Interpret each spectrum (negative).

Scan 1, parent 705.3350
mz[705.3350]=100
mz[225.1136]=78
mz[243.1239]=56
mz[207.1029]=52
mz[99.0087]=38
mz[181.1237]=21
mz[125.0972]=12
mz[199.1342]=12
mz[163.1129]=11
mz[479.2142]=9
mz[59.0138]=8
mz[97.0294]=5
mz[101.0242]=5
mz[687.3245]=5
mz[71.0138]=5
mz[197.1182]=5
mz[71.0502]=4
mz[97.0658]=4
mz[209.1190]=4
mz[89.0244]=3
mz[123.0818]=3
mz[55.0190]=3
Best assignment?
C33H53O16-; most likely C33H54O16 as [M-H]-. No structure assigned. Estimated probability 0.97. Collision energy 27.5.
Assigned peaks: m/z 705.3350 C33H53O16- (precursor) | m/z 687.3245 C33H51O15- | m/z 479.2142 C21H35O12- | m/z 243.1239 C12H19O5- | m/z 225.1136 C12H17O4- | m/z 209.1190 C12H17O3- | m/z 207.1029 C12H15O3- | m/z 199.1342 C11H19O3- | m/z 197.1182 C11H17O3- | m/z 181.1237 C11H17O2- | m/z 163.1129 C11H15O- | m/z 125.0972 C8H13O- | m/z 101.0242 C4H5O3- | m/z 99.0087 C4H3O3- | m/z 97.0658 C6H9O- | m/z 97.0294 C5H5O2- | m/z 89.0244 C3H5O3- | m/z 71.0502 C4H7O- | m/z 71.0138 C3H3O2- | m/z 59.0138 C2H3O2-

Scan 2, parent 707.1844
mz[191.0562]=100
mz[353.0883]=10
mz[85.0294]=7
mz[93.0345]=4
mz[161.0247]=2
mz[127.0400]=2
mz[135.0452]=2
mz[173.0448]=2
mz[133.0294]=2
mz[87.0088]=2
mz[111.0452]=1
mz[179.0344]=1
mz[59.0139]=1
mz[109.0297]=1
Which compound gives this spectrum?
The ion is C32H35O18-. Estimated probability 1.00. Collision energy 27.5.
Structure candidates for C16H18O9 [2M-H]-, most likely first: Chlorogenic Acid, O=C(C=Cc1ccc(O)c(O)c1)OC1CC(O)(C(=O)O)CC(O)C1O (30%) | none of these (70%)
Assigned peaks: m/z 353.0883 C16H17O9- | m/z 191.0562 C7H11O6- | m/z 85.0294 C4H5O2-

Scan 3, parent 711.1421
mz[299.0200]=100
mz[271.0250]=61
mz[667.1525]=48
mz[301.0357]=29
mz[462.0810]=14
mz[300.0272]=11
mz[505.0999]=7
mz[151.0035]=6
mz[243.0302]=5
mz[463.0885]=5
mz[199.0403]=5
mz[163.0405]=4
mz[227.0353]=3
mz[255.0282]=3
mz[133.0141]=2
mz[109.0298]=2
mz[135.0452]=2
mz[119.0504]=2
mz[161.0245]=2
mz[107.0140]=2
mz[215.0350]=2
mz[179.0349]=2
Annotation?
quercetin 3-O-(6''-malonyl-glucoside) 7-O-glucoside, O=C(O)CC(=O)OCC1OC(Oc2c(-c3ccc(O)c(O)c3)oc3cc(OC4OC(CO)C(O)C(O)C4O)cc(O)c3c2=O)C(O)C(O)C1O or a close isomer (C30H32O20, [M-H]-). Estimated probability 0.98. Collision energy 27.5.
Structure candidates for C30H32O20 [M-H]-, most likely first: quercetin 3-O-(6''-malonyl-glucoside) 7-O-glucoside, O=C(O)CC(=O)OCC1OC(Oc2c(-c3ccc(O)c(O)c3)oc3cc(OC4OC(CO)C(O)C(O)C4O)cc(O)c3c2=O)C(O)C(O)C1O (16%) | O=C(O)CC(=O)OCC1OC(Oc2c(-c3ccc(OC4OC(CO)C(O)C(O)C4O)c(O)c3)oc3cc(O)cc(O)c3c2=O)C(O)C(O)C1O (8%) | none of these (76%)
Assigned peaks: m/z 667.1525 C29H31O18- | m/z 505.0999 C23H21O13- | m/z 463.0885 C21H19O12- | m/z 462.0810 C21H18O12-• | m/z 301.0357 C15H9O7- | m/z 300.0272 C15H8O7-• | m/z 243.0302 C13H7O5- | m/z 199.0403 C12H7O3- | m/z 163.0405 C9H7O3-

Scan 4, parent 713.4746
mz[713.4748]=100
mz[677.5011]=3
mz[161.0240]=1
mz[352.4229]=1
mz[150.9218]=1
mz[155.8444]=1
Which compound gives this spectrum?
Unassigned. Collision energy 27.5.

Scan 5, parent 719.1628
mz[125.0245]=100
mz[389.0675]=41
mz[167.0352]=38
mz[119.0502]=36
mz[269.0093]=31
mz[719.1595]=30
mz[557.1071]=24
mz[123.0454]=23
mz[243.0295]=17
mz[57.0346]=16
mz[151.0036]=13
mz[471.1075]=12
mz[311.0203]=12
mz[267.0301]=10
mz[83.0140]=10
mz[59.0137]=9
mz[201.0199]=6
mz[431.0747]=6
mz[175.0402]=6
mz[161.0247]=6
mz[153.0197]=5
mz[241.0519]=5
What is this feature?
C36H31O16-; most likely C36H32O16 as [M-H]-. No structure assigned. Estimated probability 0.97. Collision energy 27.5.
Assigned peaks: m/z 719.1595 C36H31O16- (precursor) | m/z 471.1075 C27H19O8- | m/z 389.0675 C22H13O7- | m/z 243.0295 C13H7O5- | m/z 175.0402 C10H7O3- | m/z 167.0352 C8H7O4- | m/z 161.0247 C9H5O3- | m/z 153.0197 C7H5O4- | m/z 125.0245 C6H5O3- | m/z 123.0454 C7H7O2- | m/z 119.0502 C8H7O- | m/z 83.0140 C4H3O2- | m/z 59.0137 C2H3O2- | m/z 57.0346 C3H5O-

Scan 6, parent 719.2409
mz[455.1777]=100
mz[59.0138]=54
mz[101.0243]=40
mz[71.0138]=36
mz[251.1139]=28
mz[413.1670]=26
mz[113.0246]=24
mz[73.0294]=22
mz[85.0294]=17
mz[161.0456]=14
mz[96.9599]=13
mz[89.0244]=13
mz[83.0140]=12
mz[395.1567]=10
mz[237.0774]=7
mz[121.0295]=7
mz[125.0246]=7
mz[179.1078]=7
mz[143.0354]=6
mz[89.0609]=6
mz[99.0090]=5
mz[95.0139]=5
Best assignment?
Ion formula probably C31H43O19-. Estimated probability 0.83. Collision energy 27.5.
Assigned peaks: m/z 455.1777 C18H31O13- | m/z 413.1670 C16H29O12- | m/z 395.1567 C16H27O11- | m/z 251.1139 C10H19O7- | m/z 237.0774 C12H13O5- | m/z 179.1078 C11H15O2- | m/z 161.0456 C6H9O5- | m/z 143.0354 C6H7O4- | m/z 125.0246 C6H5O3- | m/z 121.0295 C7H5O2- | m/z 113.0246 C5H5O3- | m/z 101.0243 C4H5O3- | m/z 99.0090 C4H3O3- | m/z 95.0139 C5H3O2- | m/z 89.0609 C4H9O2- | m/z 89.0244 C3H5O3- | m/z 85.0294 C4H5O2- | m/z 83.0140 C4H3O2- | m/z 73.0294 C3H5O2- | m/z 71.0138 C3H3O2- | m/z 59.0138 C2H3O2-

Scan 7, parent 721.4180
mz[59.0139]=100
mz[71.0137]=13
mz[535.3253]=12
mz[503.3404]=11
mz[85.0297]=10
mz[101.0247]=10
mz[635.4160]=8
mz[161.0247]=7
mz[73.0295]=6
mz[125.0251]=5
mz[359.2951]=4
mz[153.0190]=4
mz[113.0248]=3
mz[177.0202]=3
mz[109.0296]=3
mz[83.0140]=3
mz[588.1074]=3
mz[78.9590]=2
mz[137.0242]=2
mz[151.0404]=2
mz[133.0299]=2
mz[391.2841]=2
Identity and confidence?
C39H61O12-; most likely C39H62O12 as [M-H]-. No structure assigned. Estimated probability 0.90. Collision energy 27.5.
Assigned peaks: m/z 635.4160 C36H59O9- | m/z 161.0247 C9H5O3- | m/z 125.0251 C6H5O3- | m/z 101.0247 C4H5O3- | m/z 85.0297 C4H5O2- | m/z 73.0295 C3H5O2- | m/z 71.0137 C3H3O2- | m/z 59.0139 C2H3O2-

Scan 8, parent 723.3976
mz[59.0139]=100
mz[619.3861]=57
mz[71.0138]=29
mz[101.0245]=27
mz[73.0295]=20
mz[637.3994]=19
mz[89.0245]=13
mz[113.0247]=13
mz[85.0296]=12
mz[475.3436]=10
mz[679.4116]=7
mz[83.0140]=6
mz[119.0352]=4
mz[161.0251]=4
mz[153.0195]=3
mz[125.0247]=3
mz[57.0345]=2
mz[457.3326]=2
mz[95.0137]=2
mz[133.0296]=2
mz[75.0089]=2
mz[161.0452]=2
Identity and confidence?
Ion formula probably C38H59O13-. Estimated probability 0.59. Collision energy 27.5.
Assigned peaks: m/z 619.3861 C35H55O9- | m/z 475.3436 C29H47O5- | m/z 113.0247 C5H5O3- | m/z 101.0245 C4H5O3- | m/z 89.0245 C3H5O3- | m/z 85.0296 C4H5O2- | m/z 83.0140 C4H3O2- | m/z 73.0295 C3H5O2- | m/z 71.0138 C3H3O2- | m/z 59.0139 C2H3O2-

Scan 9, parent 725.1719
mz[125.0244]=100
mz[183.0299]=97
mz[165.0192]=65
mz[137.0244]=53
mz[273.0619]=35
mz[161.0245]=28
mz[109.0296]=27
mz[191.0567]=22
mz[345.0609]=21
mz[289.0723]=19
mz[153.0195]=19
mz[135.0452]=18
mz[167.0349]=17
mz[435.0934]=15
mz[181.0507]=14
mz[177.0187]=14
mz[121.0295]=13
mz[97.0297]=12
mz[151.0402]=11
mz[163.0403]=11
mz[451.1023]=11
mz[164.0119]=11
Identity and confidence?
C35H33O17-; most likely C35H34O17 as [M-H]-. No structure assigned. Estimated probability 0.73. Collision energy 27.5.
Assigned peaks: m/z 451.1023 C24H19O9- | m/z 435.0934 C20H19O11- | m/z 345.0609 C17H13O8- | m/z 289.0723 C15H13O6- | m/z 273.0619 C11H13O8- | m/z 191.0567 C7H11O6- | m/z 183.0299 C8H7O5- | m/z 181.0507 C9H9O4- | m/z 177.0187 C9H5O4- | m/z 167.0349 C8H7O4- | m/z 165.0192 C8H5O4- | m/z 163.0403 C9H7O3- | m/z 161.0245 C9H5O3- | m/z 153.0195 C7H5O4- | m/z 151.0402 C8H7O3- | m/z 137.0244 C7H5O3- | m/z 135.0452 C8H7O2- | m/z 125.0244 C6H5O3- | m/z 121.0295 C7H5O2- | m/z 109.0296 C6H5O2- | m/z 97.0297 C5H5O2-

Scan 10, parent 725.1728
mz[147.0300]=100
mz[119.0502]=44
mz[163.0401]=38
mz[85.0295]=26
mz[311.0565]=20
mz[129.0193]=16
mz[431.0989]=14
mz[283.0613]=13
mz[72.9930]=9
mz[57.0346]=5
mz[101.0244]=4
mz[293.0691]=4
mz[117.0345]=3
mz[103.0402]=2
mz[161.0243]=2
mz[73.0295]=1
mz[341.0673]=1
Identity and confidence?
Ion formula probably C35H33O17-. Estimated probability 0.70. Collision energy 27.5.
Assigned peaks: m/z 431.0989 C21H19O10- | m/z 311.0565 C17H11O6- | m/z 283.0613 C16H11O5- | m/z 163.0401 C9H7O3- | m/z 147.0300 C5H7O5- | m/z 129.0193 C5H5O4- | m/z 119.0502 C8H7O- | m/z 85.0295 C4H5O2- | m/z 72.9930 C2HO3- | m/z 57.0346 C3H5O-

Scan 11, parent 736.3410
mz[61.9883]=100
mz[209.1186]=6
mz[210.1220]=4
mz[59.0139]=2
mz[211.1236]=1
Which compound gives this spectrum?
Unassigned. Collision energy 27.5.

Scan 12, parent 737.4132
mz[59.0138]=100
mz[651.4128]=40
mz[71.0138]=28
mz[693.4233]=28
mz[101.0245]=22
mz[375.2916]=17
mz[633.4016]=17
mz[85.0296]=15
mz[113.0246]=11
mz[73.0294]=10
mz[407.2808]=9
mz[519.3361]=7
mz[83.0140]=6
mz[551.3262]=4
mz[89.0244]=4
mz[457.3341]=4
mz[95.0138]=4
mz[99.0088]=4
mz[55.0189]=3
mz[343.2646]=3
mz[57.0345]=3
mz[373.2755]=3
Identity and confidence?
C39H61O13-; most likely C39H62O13 as [M-H]-. No structure assigned. Estimated probability 0.90. Collision energy 27.5.
Assigned peaks: m/z 693.4233 C38H61O11- | m/z 651.4128 C36H59O10- | m/z 633.4016 C36H57O9- | m/z 407.2808 C24H39O5- | m/z 375.2916 C24H39O3- | m/z 113.0246 C5H5O3- | m/z 101.0245 C4H5O3- | m/z 89.0244 C3H5O3- | m/z 85.0296 C4H5O2- | m/z 83.0140 C4H3O2- | m/z 73.0294 C3H5O2- | m/z 71.0138 C3H3O2- | m/z 59.0138 C2H3O2-

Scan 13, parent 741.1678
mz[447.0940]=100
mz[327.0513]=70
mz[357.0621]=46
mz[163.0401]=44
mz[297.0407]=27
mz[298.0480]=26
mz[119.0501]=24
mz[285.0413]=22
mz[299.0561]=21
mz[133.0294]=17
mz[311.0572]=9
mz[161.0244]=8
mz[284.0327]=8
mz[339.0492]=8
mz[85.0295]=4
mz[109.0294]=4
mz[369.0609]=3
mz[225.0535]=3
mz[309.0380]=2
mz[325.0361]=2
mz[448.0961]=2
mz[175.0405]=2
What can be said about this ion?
C35H33O18-; most likely C35H34O18 as [M-H]-. No structure assigned. Estimated probability 0.84. Collision energy 27.5.
Assigned peaks: m/z 447.0940 C21H19O11- | m/z 357.0621 C18H13O8- | m/z 327.0513 C17H11O7- | m/z 311.0572 C17H11O6- | m/z 299.0561 C16H11O6- | m/z 298.0480 C16H10O6-• | m/z 297.0407 C16H9O6- | m/z 285.0413 C15H9O6- | m/z 163.0401 C9H7O3- | m/z 161.0244 C9H5O3- | m/z 133.0294 C8H5O2- | m/z 119.0501 C8H7O-

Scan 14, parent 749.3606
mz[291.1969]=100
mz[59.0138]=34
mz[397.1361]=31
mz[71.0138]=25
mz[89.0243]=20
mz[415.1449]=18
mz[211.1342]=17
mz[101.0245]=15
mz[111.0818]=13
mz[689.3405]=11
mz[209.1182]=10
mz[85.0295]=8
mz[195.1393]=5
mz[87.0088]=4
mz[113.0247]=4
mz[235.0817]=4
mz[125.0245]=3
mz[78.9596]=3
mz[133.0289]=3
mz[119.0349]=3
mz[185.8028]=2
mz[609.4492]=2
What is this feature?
The ion is C35H57O17-. Estimated probability 0.90. Collision energy 27.5.
Assigned peaks: m/z 689.3405 C33H53O15- | m/z 415.1449 C15H27O13- | m/z 397.1361 C15H25O12- | m/z 291.1969 C18H27O3- | m/z 235.0817 C9H15O7- | m/z 211.1342 C12H19O3- | m/z 209.1182 C12H17O3- | m/z 195.1393 C12H19O2- | m/z 113.0247 C5H5O3- | m/z 111.0818 C7H11O- | m/z 101.0245 C4H5O3- | m/z 89.0243 C3H5O3- | m/z 87.0088 C3H3O3- | m/z 85.0295 C4H5O2- | m/z 71.0138 C3H3O2- | m/z 59.0138 C2H3O2-

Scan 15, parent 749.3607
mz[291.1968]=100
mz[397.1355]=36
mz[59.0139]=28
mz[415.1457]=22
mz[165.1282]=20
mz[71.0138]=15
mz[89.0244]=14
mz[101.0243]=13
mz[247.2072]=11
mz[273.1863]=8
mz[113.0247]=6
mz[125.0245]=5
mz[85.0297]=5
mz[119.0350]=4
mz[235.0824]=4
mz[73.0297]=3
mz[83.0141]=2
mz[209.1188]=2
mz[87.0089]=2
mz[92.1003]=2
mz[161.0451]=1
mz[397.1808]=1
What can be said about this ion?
The ion is C35H57O17-. Estimated probability 0.90. Collision energy 27.5.
Assigned peaks: m/z 415.1457 C15H27O13- | m/z 397.1355 C15H25O12- | m/z 291.1968 C18H27O3- | m/z 273.1863 C18H25O2- | m/z 247.2072 C17H27O- | m/z 165.1282 C11H17O- | m/z 125.0245 C6H5O3- | m/z 113.0247 C5H5O3- | m/z 101.0243 C4H5O3- | m/z 89.0244 C3H5O3- | m/z 85.0297 C4H5O2- | m/z 71.0138 C3H3O2- | m/z 59.0139 C2H3O2-

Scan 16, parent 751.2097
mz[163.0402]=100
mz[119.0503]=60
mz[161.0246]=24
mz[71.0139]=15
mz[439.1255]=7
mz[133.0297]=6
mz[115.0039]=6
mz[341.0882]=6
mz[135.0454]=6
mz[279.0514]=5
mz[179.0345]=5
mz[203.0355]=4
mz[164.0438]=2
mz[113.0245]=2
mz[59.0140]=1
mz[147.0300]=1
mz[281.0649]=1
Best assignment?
Ion formula probably C34H39O19-. Estimated probability 0.78. Collision energy 27.5.
Assigned peaks: m/z 439.1255 C20H23O11- | m/z 341.0882 C15H17O9- | m/z 279.0514 C13H11O7- | m/z 179.0345 C9H7O4- | m/z 163.0402 C9H7O3- | m/z 161.0246 C9H5O3- | m/z 135.0454 C8H7O2- | m/z 133.0297 C8H5O2- | m/z 119.0503 C8H7O- | m/z 115.0039 C4H3O4- | m/z 71.0139 C3H3O2-

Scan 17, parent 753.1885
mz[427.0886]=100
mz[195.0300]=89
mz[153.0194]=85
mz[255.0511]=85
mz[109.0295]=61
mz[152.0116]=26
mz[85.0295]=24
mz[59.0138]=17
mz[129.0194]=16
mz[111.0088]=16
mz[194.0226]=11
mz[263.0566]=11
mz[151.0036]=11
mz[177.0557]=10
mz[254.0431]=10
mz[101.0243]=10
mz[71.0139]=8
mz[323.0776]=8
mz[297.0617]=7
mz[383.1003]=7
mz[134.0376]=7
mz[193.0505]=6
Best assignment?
C33H37O20-; most likely C33H38O20 as [M-H]-. No structure assigned. Estimated probability 0.76. Collision energy 27.5.
Assigned peaks: m/z 427.0886 C18H19O12- | m/z 323.0776 C15H15O8- | m/z 297.0617 C13H13O8- | m/z 263.0566 C13H11O6- | m/z 255.0511 C11H11O7- | m/z 254.0431 C11H10O7-• | m/z 195.0300 C9H7O5- | m/z 194.0226 C9H6O5-• | m/z 193.0505 C10H9O4- | m/z 177.0557 C10H9O3- | m/z 153.0194 C7H5O4- | m/z 152.0116 C7H4O4-• | m/z 129.0194 C5H5O4- | m/z 111.0088 C5H3O3- | m/z 109.0295 C6H5O2- | m/z 101.0243 C4H5O3- | m/z 85.0295 C4H5O2- | m/z 71.0139 C3H3O2- | m/z 59.0138 C2H3O2-

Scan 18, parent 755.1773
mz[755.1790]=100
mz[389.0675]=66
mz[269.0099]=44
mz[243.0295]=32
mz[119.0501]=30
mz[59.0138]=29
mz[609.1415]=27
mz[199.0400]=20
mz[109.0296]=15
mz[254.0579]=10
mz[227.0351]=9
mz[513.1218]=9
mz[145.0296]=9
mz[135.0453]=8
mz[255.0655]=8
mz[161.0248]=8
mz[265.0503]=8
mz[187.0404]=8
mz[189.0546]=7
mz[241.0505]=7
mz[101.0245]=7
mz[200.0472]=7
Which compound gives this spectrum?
C43H31O13-; most likely C43H32O13 as [M-H]-. No structure assigned. Estimated probability 0.94. Collision energy 27.5.
Assigned peaks: m/z 755.1790 C43H31O13- (precursor) | m/z 609.1415 C34H25O11- | m/z 389.0675 C22H13O7- | m/z 265.0503 C16H9O4- | m/z 255.0655 C15H11O4- | m/z 254.0579 C15H10O4-• | m/z 243.0295 C13H7O5- | m/z 241.0505 C14H9O4- | m/z 227.0351 C13H7O4- | m/z 199.0400 C12H7O3- | m/z 187.0404 C11H7O3- | m/z 161.0248 C9H5O3- | m/z 145.0296 C9H5O2- | m/z 135.0453 C8H7O2- | m/z 119.0501 C8H7O- | m/z 109.0296 C6H5O2- | m/z 101.0245 C4H5O3- | m/z 59.0138 C2H3O2-

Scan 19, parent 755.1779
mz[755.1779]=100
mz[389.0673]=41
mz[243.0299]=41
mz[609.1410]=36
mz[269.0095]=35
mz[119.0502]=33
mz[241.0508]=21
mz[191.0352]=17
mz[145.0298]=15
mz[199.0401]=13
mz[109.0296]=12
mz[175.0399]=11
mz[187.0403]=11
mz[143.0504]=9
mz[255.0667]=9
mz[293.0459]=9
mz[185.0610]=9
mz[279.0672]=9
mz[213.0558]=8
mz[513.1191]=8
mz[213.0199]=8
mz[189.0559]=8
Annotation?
The ion is C43H31O13-. Estimated probability 0.96. Collision energy 27.5.
Assigned peaks: m/z 755.1779 C43H31O13- (precursor) | m/z 609.1410 C34H25O11- | m/z 513.1191 C29H21O9- | m/z 389.0673 C22H13O7- | m/z 293.0459 C17H9O5- | m/z 279.0672 C17H11O4- | m/z 255.0667 C15H11O4- | m/z 243.0299 C13H7O5- | m/z 241.0508 C14H9O4- | m/z 213.0558 C13H9O3- | m/z 199.0401 C12H7O3- | m/z 191.0352 C10H7O4- | m/z 189.0559 C11H9O3- | m/z 187.0403 C11H7O3- | m/z 185.0610 C12H9O2- | m/z 175.0399 C10H7O3- | m/z 145.0298 C9H5O2- | m/z 143.0504 C10H7O- | m/z 119.0502 C8H7O- | m/z 109.0296 C6H5O2-

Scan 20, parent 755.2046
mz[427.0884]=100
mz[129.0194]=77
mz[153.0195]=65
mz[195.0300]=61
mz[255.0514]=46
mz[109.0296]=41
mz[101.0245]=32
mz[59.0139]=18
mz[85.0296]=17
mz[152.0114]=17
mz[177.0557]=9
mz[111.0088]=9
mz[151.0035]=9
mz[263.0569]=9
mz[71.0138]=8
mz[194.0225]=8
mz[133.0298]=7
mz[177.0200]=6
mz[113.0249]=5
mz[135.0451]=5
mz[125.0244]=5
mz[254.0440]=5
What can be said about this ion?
Ion formula probably C33H39O20-. Estimated probability 0.78. Collision energy 27.5.
Assigned peaks: m/z 427.0884 C18H19O12- | m/z 263.0569 C13H11O6- | m/z 255.0514 C11H11O7- | m/z 195.0300 C9H7O5- | m/z 177.0557 C10H9O3- | m/z 177.0200 C9H5O4- | m/z 153.0195 C7H5O4- | m/z 152.0114 C7H4O4-• | m/z 135.0451 C8H7O2- | m/z 133.0298 C8H5O2- | m/z 129.0194 C5H5O4- | m/z 125.0244 C6H5O3- | m/z 113.0249 C5H5O3- | m/z 111.0088 C5H3O3- | m/z 109.0296 C6H5O2- | m/z 101.0245 C4H5O3- | m/z 85.0296 C4H5O2- | m/z 71.0138 C3H3O2- | m/z 59.0139 C2H3O2-

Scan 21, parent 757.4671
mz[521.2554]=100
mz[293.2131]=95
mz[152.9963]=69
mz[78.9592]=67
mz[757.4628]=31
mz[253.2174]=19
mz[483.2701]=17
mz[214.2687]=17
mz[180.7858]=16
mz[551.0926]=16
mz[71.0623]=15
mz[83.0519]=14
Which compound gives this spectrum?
No confident match or formula. Collision energy 27.5.

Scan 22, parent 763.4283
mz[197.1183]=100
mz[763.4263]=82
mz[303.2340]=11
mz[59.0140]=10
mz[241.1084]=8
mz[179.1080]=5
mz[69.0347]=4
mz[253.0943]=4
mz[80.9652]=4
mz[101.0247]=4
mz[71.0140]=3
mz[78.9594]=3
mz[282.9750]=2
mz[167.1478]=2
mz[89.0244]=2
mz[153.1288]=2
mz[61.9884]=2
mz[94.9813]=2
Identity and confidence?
Unknown. Collision energy 27.5.

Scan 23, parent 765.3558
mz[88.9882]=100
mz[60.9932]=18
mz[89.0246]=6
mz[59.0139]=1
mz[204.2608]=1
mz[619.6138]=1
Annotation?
No confident match or formula. Collision energy 27.5.

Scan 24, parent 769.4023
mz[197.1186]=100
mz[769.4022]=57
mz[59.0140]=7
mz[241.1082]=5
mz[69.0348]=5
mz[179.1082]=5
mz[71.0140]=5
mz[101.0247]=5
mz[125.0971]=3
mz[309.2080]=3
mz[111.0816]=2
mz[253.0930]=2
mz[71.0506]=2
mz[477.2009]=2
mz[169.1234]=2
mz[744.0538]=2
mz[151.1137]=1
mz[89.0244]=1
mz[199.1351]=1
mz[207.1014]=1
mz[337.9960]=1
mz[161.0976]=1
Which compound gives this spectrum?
Unassigned. Collision energy 27.5.

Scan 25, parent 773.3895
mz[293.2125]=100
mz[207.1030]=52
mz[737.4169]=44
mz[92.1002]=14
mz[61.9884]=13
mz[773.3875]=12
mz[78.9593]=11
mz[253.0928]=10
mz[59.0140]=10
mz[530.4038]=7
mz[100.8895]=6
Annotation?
No annotation. Collision energy 27.5.

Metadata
Source given for the study: Alsophila spinulosa
Acquired on: Q Exactive
Study: Reference metabolome of Alsophila spinulosa, several tissues, redundant spectra removed
